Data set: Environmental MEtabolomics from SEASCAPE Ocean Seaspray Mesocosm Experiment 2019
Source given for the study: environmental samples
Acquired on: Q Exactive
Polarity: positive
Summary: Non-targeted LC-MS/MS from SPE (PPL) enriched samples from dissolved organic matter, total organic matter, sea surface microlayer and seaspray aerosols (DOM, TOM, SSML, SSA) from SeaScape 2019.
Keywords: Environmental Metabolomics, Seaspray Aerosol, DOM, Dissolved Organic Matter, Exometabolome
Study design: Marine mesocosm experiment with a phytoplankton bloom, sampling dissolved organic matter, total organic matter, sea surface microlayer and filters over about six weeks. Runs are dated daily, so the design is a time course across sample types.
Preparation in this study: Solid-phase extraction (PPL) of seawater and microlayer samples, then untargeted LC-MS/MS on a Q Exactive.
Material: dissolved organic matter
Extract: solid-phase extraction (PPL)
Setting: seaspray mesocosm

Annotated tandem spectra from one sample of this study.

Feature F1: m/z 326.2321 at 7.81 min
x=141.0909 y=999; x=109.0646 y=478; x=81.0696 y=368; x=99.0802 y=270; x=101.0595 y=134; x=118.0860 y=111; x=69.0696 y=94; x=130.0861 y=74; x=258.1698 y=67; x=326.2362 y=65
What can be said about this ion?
Composition C18H32NO4+; not identified further.

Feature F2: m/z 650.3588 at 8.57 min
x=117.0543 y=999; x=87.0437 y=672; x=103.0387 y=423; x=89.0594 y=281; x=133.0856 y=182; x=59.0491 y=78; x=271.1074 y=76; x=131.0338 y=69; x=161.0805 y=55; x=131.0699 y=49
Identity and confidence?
Likely formula C27H52O16 ([M+NH4]+, ion C27H56NO16+).
Ranked candidates for C27H52O16 [M+NH4]+: COC(=O)COCCOCCOCCOCCOCCOCCOCCOCCOCCOCCOCCOCC(=O)O, p=0.30; something else, p=0.70

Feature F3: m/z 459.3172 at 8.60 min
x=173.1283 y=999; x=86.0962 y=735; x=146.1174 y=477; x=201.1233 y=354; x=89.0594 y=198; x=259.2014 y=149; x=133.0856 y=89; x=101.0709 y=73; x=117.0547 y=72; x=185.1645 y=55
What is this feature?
Likely formula C22H42N4O6 ([M+H]+, ion C22H43N4O6+). Likely class: Polypeptides.

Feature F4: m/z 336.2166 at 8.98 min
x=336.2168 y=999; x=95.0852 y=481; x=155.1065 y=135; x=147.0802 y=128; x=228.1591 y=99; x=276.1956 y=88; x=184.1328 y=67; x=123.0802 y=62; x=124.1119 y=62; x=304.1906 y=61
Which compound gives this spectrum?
Likely formula C19H29NO4 ([M+H]+, ion C19H30NO4+).

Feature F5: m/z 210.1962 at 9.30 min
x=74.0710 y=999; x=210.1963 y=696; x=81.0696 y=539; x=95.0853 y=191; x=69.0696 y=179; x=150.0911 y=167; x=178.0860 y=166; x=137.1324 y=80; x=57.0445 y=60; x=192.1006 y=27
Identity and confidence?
Likely formula C12H23N3 ([M+H]+, ion C12H24N3+).
Ranked candidates for C12H23N3 [M+H]+: CC(C)=CCCC(C)=CCN(C)C(=N)N (in silico), p=0.21; something else, p=0.79

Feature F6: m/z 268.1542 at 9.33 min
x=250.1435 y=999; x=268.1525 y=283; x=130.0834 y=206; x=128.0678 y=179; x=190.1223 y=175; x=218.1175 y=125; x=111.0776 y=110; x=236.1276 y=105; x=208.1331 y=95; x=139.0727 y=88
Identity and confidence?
Fragments: 250.1435 C14H20NO3+, 218.1175 C13H16NO2+, 190.1223 C12H16NO+. Composition C14H22NO4+; not identified further.

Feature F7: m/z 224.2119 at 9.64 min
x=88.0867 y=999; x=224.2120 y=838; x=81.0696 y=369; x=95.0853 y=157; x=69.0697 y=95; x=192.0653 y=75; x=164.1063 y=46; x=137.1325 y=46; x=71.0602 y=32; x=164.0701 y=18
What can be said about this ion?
Likely formula C13H25N3 ([M+H]+, ion C13H26N3+).

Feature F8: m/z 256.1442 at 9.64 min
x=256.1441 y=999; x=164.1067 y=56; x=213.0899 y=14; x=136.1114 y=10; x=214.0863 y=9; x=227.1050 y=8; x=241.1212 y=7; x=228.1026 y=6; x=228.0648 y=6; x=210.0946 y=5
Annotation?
Fragments: 164.1067 C10H14NO+, 136.1114 C9H14N+. Composition C15H18N3O+; not identified further.
Ranked candidates for C15H17N3O [M+H]+: Metralindole, COc1ccc2c(c1)c1c3n2CCN(C)C3=NCC1, p=0.19; CCCc1cc2c(n1C)C(=O)Nc1ccccc1N2, p=0.09; CCCc1nc(N)c(C#N)c(-c2ccco2)c1CC, p=0.05; 3-butyl-2-methyl-1H-pyrimido[1,2-a]benzimidazol-4-one, CCCCc1c(C)[nH]c2nc3ccccc3n2c1=O, p=0.04; something else, p=0.63

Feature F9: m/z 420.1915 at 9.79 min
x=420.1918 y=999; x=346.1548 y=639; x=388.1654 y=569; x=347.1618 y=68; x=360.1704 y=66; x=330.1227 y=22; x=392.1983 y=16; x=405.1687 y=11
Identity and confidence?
Likely formula C24H25N3O4 ([M+H]+, ion C24H26N3O4+).

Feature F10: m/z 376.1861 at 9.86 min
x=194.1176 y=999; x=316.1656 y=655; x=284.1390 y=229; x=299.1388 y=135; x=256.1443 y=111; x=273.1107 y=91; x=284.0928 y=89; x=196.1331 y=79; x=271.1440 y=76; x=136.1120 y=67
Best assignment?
Composition C19H26N3O5+; not identified further.

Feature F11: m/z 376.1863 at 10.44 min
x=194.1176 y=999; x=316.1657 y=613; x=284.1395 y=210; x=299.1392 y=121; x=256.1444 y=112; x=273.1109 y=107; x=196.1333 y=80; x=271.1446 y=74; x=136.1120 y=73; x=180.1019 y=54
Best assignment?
Composition C19H26N3O5+; not identified further.

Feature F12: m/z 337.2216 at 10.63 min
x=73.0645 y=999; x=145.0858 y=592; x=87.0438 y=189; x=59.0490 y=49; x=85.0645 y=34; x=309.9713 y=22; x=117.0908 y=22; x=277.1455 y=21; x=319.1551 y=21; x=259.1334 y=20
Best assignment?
Assigned ions: 145.0858 C7H13O3+, 87.0438 C4H7O2+, 73.0645 C4H9O+. Ion formula probably C16H33O7+.

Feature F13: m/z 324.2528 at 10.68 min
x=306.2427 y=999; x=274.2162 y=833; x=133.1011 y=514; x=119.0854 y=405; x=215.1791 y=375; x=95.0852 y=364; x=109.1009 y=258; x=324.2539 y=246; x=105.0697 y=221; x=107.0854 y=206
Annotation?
Composition C19H34NO3+; not identified further.

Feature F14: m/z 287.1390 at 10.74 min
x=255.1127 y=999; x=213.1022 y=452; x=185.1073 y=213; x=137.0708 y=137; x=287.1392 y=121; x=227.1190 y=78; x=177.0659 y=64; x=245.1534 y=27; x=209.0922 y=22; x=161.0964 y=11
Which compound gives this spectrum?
Likely formula C16H18N2O3 ([M+H]+, ion C16H19N2O3+).

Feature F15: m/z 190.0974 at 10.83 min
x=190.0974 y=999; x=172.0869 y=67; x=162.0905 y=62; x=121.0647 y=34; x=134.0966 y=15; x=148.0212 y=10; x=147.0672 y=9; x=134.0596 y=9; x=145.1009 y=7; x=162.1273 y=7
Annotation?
Composition C10H12N3O+; not identified further.

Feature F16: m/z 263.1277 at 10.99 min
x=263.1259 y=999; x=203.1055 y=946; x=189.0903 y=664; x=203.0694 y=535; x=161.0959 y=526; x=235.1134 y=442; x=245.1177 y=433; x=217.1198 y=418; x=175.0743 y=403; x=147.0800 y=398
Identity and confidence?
Composition C15H19O4+; not identified further.

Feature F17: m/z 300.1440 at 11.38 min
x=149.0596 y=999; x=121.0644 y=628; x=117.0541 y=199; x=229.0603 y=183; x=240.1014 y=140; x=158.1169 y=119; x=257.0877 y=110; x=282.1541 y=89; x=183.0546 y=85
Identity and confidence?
Composition C14H22NO6+; not identified further.

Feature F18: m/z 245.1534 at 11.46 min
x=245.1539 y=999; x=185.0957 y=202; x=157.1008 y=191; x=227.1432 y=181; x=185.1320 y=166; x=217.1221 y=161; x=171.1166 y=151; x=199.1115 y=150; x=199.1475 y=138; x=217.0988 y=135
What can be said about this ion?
Composition C16H21O2+; not identified further.

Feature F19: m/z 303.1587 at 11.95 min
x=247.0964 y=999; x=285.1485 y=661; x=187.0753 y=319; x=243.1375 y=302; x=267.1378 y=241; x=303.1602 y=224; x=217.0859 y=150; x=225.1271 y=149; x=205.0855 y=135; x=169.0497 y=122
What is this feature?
Composition C18H23O4+; not identified further.

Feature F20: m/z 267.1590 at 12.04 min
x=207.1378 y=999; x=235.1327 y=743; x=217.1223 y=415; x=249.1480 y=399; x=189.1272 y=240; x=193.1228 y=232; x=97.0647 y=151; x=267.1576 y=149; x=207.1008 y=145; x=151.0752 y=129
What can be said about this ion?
Likely formula C15H22O4 ([M+H]+, ion C15H23O4+).

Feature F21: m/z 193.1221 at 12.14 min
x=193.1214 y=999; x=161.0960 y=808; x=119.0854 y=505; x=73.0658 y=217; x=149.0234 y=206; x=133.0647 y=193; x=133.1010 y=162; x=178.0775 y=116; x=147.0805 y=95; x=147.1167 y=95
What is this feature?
Composition C12H17O2+; not identified further.
Ranked candidates for C12H16O2 [M+H]+: 1-[4-(2-methoxypropan-2-yl)phenyl]ethanone, COC(C)(C)c1ccc(C(C)=O)cc1, p=0.32; something else, p=0.68

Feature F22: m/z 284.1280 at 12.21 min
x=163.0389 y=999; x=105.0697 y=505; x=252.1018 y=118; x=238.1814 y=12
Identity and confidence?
Main product ions: 252.1018 C16H14NO2+, 163.0389 C9H7O3+, 105.0697 C8H9+. Likely formula C17H17NO3 ([M+H]+, ion C17H18NO3+).
Ranked candidates for C17H17NO3 [M+H]+: methyl 2-(2-phenylethylcarbamoyl)benzoate, COC(=O)c1ccccc1C(=O)NCCc1ccccc1, p=0.30; 3-(3,4-dihydroxyphenyl)-N-(2-phenylethyl)prop-2-enamide, O=C(C=Cc1ccc(O)c(O)c1)NCCc1ccccc1, p=0.04; methyl 4-(2-phenylethylcarbamoyl)benzoate, COC(=O)c1ccc(C(=O)NCCc2ccccc2)cc1, p=0.04; something else, p=0.62

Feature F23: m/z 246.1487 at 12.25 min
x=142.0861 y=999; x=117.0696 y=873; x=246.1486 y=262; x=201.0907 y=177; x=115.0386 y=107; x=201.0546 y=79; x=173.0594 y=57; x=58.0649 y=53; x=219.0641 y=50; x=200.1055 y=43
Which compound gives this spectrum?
Composition C15H20NO2+; not identified further.

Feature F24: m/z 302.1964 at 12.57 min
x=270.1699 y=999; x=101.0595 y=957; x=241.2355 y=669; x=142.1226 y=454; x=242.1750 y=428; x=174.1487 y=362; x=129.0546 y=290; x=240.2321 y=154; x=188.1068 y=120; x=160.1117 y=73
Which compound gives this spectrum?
Peaks explained: 270.1699 C14H24NO4+, 101.0595 C5H9O2+. Likely formula C15H27NO5 ([M+H]+, ion C15H28NO5+).

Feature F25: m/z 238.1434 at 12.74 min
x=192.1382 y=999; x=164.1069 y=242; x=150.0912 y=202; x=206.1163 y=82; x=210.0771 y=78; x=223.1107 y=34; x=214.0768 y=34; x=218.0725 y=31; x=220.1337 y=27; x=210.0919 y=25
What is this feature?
Likely formula C13H19NO3 ([M+H]+, ion C13H20NO3+).

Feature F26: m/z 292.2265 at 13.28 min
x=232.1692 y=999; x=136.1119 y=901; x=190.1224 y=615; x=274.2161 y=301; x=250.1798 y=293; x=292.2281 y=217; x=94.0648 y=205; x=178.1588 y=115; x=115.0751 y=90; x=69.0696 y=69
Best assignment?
Assigned ions: 232.1692 C15H22NO+, 190.1224 C12H16NO+, 136.1119 C9H14N+. Likely formula C18H29NO2 ([M+H]+, ion C18H30NO2+).
Ranked candidates for C18H29NO2 [M+H]+: CC(C)c1cccc(C(C)C)c1NC(=O)CCCCCO (in silico), p=0.15; something else, p=0.85

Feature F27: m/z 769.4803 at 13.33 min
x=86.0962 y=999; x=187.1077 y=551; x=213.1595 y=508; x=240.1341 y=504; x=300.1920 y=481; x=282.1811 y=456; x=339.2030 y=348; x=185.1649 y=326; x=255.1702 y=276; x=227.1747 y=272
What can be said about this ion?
Likely formula C36H64N8O10 ([M+H]+, ion C36H65N8O10+).

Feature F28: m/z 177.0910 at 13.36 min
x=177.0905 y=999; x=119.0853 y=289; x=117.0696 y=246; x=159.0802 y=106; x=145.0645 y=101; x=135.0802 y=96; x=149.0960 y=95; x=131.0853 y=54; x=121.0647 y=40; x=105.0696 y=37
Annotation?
Composition C11H13O2+; not identified further.

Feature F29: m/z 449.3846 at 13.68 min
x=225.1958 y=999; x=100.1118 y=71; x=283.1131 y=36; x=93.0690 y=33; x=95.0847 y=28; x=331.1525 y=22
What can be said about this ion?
Composition C26H49N4O2+; not identified further.

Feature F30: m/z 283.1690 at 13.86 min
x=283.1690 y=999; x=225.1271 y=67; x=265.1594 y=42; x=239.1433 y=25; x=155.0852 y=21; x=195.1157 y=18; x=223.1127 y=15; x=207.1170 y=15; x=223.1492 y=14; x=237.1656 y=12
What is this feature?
Composition C19H23O2+; not identified further.
Ranked candidates for C19H22O2 [M+H]+: CC12CCC(=O)C=C1C=CC1=C2CCC2(C)C(=O)CCC12, p=0.10; something else, p=0.90

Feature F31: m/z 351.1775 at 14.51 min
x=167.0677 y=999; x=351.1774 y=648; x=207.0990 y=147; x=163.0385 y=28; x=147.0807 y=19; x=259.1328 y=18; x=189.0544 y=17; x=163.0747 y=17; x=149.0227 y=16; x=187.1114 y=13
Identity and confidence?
Fragment formulas: 207.0990 C10H16NaO3+, 167.0677 C7H12NaO3+. Likely formula C17H28O6 ([M+Na]+, ion C17H28NaO6+).

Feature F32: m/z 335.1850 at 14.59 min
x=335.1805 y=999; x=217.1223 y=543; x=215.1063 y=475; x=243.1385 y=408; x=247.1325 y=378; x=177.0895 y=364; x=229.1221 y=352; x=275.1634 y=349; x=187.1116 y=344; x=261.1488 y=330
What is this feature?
Composition C19H27O5+; not identified further.

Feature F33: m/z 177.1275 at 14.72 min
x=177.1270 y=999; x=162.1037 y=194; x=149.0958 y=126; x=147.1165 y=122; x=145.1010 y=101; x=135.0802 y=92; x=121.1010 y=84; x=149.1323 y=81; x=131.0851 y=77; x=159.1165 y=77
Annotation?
Composition C12H17O+; not identified further.

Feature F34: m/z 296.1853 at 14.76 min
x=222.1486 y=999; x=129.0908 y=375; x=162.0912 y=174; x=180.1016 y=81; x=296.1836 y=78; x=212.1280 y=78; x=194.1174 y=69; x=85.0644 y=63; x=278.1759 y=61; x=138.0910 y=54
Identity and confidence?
Likely formula C16H25NO4 ([M+H]+, ion C16H26NO4+).

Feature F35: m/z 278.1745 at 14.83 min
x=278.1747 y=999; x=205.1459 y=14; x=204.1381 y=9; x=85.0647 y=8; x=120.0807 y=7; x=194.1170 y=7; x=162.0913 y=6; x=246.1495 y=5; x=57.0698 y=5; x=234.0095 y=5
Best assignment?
Composition C16H24NO3+; not identified further.

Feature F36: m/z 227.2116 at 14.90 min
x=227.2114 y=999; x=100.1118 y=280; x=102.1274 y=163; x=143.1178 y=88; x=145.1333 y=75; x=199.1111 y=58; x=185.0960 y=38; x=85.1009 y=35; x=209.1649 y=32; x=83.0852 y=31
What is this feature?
Likely formula C13H26N2O ([M+H]+, ion C13H27N2O+).
Ranked candidates for C13H26N2O [M+H]+: 1-cyclohexyl-3-(3-methylpentan-2-yl)urea, CCC(C)C(C)NC(=O)NC1CCCCC1, p=0.09; 1-cyclohexyl-3-(3,3-dimethylbutan-2-yl)urea, CC(NC(=O)NC1CCCCC1)C(C)(C)C, p=0.06; something else, p=0.85

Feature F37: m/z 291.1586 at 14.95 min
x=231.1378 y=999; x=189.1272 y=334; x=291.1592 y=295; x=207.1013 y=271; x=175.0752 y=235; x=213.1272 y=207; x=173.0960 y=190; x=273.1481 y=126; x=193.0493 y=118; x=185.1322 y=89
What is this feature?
Composition C17H23O4+; not identified further.

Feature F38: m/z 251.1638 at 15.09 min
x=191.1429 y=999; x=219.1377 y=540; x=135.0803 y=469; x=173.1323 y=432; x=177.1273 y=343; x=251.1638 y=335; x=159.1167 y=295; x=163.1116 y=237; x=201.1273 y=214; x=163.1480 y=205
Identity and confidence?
Fragments: 219.1377 C14H19O2+, 191.1429 C13H19O+, 135.0803 C9H11O+. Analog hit: Methyl jasmonate | CCC=CCC1C(=O)CCC1CC(=O)OC | [M+H]+ | delta +26.0157 | +C2H2. Ion C15H23O3+, neutral C15H22O3. The link is tentative.
